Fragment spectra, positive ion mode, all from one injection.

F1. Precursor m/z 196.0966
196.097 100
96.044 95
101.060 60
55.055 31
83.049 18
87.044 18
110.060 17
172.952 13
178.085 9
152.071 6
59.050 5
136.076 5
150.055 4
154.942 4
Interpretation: The ion is C10H14NO3+. Confidence 0.99. Eluted at 0.4 min.
Annotated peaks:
- 55.055 = C4H7+
- 59.050 = C3H7O+
- 83.049 = C5H7O+
- 87.044 = C4H7O2+
- 96.044 = C5H6NO+
- 101.060 = C5H9O2+
- 110.060 = C6H8NO+
- 136.076 = C8H10NO+
- 150.055 = C8H8NO2+
- 152.071 = C8H10NO2+
- 178.085 = C10H12NO2+
- 196.097 = C10H14NO3+ (precursor)
Candidates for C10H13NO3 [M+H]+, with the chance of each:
- 5-(4-oxo-1-pyridinyl)pentanoic acid, O=C(O)CCCCn1ccc(=O)cc1 0.07
- O=C([O-])CCCC[n+]1cccc(O)c1 (in silico) 0.03
- not listed 0.90

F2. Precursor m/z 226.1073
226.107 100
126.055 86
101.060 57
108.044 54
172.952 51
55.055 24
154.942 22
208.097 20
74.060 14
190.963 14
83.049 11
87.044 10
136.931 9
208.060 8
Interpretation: The ion is C11H16NO4+. Confidence 0.99. Eluted at 0.4 min.
Annotated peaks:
- 55.055 = C4H7+
- 74.060 = C3H8NO+
- 83.049 = C5H7O+
- 87.044 = C4H7O2+
- 101.060 = C5H9O2+
- 108.044 = C6H6NO+
- 126.055 = C6H8NO2+
- 208.097 = C11H14NO3+
- 226.107 = C11H16NO4+ (precursor)
Candidates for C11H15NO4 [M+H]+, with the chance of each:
- 5-(3-hydroxy-2-methyl-4-oxo-1-pyridinyl)pentanoic acid, Cc1c(O)c(=O)ccn1CCCCC(=O)O 0.18
- not listed 0.82

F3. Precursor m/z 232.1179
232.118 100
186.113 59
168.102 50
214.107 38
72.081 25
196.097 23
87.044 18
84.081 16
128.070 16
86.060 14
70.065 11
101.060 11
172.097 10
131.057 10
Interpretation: The ion is C10H18NO5+. Likely class: Carboxylic acids and derivatives. Confidence 0.99. Eluted at 0.3 min.
Annotated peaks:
- 70.065 = C4H8N+
- 72.081 = C4H10N+
- 84.081 = C5H10N+
- 86.060 = C4H8NO+
- 87.044 = C4H7O2+
- 101.060 = C5H9O2+
- 128.070 = C6H10NO2+
- 168.102 = C9H14NO2+
- 172.097 = C8H14NO3+
- 186.113 = C9H16NO3+
- 196.097 = C10H14NO3+
- 214.107 = C10H16NO4+
- 232.118 = C10H18NO5+ (precursor)
Candidates, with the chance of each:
- CC(C)C(NCC(=O)C(O)C(O)CO)C(=O)O as [M+H-H2O]+ 0.08
- CC(C)C(C(=O)O)N1CC(O)CC1C(=O)O as [M+H]+ 0.05
- not listed 0.87

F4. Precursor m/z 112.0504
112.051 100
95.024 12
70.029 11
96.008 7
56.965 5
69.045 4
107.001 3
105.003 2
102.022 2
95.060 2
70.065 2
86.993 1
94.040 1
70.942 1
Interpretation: C4H6N3O+; most likely C4H5N3O as [M+H]+. No structure assigned. Likely class: Diazines. Confidence 0.97. Eluted at 0.3 min.
Annotated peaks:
- 69.045 = C3H5N2+
- 70.029 = C3H4NO+
- 94.040 = C4H4N3+
- 95.024 = C4H3N2O+
- 112.051 = C4H6N3O+ (precursor)
Candidates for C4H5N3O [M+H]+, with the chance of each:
- Cytosine, N=c1ccnc(O)[nH]1 0.37
- Isocytosine, Nc1nc(=O)cc[nH]1 0.13
- 1,3-dihydro-1,3,5-triazepin-2-one, O=C1NC=CN=CN1 0.05
- not listed 0.45

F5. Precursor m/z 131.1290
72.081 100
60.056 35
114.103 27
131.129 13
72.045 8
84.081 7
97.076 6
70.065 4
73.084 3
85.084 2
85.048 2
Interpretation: Putatively Agmatine (C5H14N4, [M+H]+): N=C(N)NCCCCN. Eluted at 0.3 min.
Annotated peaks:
- 72.081 = C4H10N+
- 114.103 = C5H12N3+
- 131.129 = C5H15N4+ (precursor)

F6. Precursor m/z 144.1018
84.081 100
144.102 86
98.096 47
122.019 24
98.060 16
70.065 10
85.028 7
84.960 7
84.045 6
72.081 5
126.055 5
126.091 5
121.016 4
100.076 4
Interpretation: The ion is C7H14NO2+. Confidence 1.00. Eluted at 0.4 min.
Annotated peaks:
- 70.065 = C4H8N+
- 72.081 = C4H10N+
- 84.045 = C4H6NO+
- 84.081 = C5H10N+
- 85.028 = C4H5O2+
- 98.060 = C5H8NO+
- 98.096 = C6H12N+
- 126.091 = C7H12NO+
- 144.102 = C7H14NO2+ (precursor)

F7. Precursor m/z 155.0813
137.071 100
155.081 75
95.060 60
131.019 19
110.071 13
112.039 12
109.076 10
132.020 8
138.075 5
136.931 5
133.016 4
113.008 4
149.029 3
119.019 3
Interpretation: C7H11N2O2+; most likely C7H10N2O2 as [M+H]+. No structure assigned. Confidence 0.98. Eluted at 0.3 min.
Annotated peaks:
- 95.060 = C5H7N2+
- 109.076 = C6H9N2+
- 112.039 = C5H6NO2+
- 137.071 = C7H9N2O+
- 155.081 = C7H11N2O2+ (precursor)
Candidates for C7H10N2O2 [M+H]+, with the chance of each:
- 3-(1-methylimidazol-4-yl)propanoic acid, Cn1cnc(CCC(=O)O)c1 0.10
- not listed 0.90

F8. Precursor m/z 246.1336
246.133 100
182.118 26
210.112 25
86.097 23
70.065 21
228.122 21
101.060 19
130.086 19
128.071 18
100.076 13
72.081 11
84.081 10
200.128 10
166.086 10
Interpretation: The ion is C11H20NO5+. Likely class: Carboxylic acids and derivatives. Confidence 1.00. Eluted at 0.3 min.
Annotated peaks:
- 70.065 = C4H8N+
- 72.081 = C4H10N+
- 84.081 = C5H10N+
- 86.097 = C5H12N+
- 100.076 = C5H10NO+
- 101.060 = C5H9O2+
- 128.071 = C6H10NO2+
- 130.086 = C6H12NO2+
- 166.086 = C9H12NO2+
- 182.118 = C10H16NO2+
- 200.128 = C10H18NO3+
- 210.112 = C11H16NO3+
- 228.122 = C11H18NO4+
- 246.133 = C11H20NO5+ (precursor)

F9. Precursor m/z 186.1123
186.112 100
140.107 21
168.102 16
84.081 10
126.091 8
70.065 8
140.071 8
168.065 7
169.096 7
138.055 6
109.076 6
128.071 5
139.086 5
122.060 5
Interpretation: The ion is C9H16NO3+. Confidence 1.00. Eluted at 0.3 min.
Annotated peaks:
- 70.065 = C4H8N+
- 84.081 = C5H10N+
- 122.060 = C7H8NO+
- 126.091 = C7H12NO+
- 128.071 = C6H10NO2+
- 138.055 = C7H8NO2+
- 140.071 = C7H10NO2+
- 140.107 = C8H14NO+
- 168.102 = C9H14NO2+
- 186.112 = C9H16NO3+ (precursor)

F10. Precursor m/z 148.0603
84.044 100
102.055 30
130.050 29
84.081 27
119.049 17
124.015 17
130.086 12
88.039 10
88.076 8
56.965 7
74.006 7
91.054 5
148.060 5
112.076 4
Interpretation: C5H9NO4, seen as [M+H]+; assigned to glutamic acid, NC(CCC(=O)O)C(=O)O. Likely class: Carboxylic acids and derivatives. Confidence 0.95. Eluted at 0.4 min.
Annotated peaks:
- 84.044 = C4H6NO+
- 88.039 = C3H6NO2+
- 102.055 = C4H8NO2+
- 130.050 = C5H8NO3+
- 148.060 = C5H10NO4+ (precursor)
Candidates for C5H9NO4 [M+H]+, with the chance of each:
- glutamic acid, NC(CCC(=O)O)C(=O)O 0.95
- not listed 0.05

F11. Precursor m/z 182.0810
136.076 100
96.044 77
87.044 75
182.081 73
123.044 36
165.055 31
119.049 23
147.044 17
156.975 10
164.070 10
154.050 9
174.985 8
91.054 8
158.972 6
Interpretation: The ion is C9H12NO3+. Confidence 1.00. Eluted at 0.4 min.
Annotated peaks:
- 87.044 = C4H7O2+
- 91.054 = C7H7+
- 96.044 = C5H6NO+
- 119.049 = C8H7O+
- 123.044 = C7H7O2+
- 136.076 = C8H10NO+
- 147.044 = C9H7O2+
- 154.050 = C7H8NO3+
- 164.070 = C9H10NO2+
- 165.055 = C9H9O3+
- 182.081 = C9H12NO3+ (precursor)

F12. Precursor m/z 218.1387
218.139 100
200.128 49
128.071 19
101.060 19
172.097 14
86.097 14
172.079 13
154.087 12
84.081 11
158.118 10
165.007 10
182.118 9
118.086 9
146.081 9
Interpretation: The ion is C10H20NO4+. Confidence 1.00. Eluted at 0.4 min.
Annotated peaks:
- 84.081 = C5H10N+
- 86.097 = C5H12N+
- 101.060 = C5H9O2+
- 118.086 = C5H12NO2+
- 128.071 = C6H10NO2+
- 146.081 = C6H12NO3+
- 154.087 = C8H12NO2+
- 158.118 = C8H16NO2+
- 172.097 = C8H14NO3+
- 182.118 = C10H16NO2+
- 200.128 = C10H18NO3+
- 218.139 = C10H20NO4+ (precursor)

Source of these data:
Species named by the depositors: Rhinoceros
Instrument: Q Exactive
Study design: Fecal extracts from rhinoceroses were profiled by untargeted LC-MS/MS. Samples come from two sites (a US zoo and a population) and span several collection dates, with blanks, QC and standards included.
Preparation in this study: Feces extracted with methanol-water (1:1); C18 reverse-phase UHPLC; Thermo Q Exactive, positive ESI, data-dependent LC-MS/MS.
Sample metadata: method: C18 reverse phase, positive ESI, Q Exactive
Study: SD Zoo - Rhino fecal samples 2019
Accession: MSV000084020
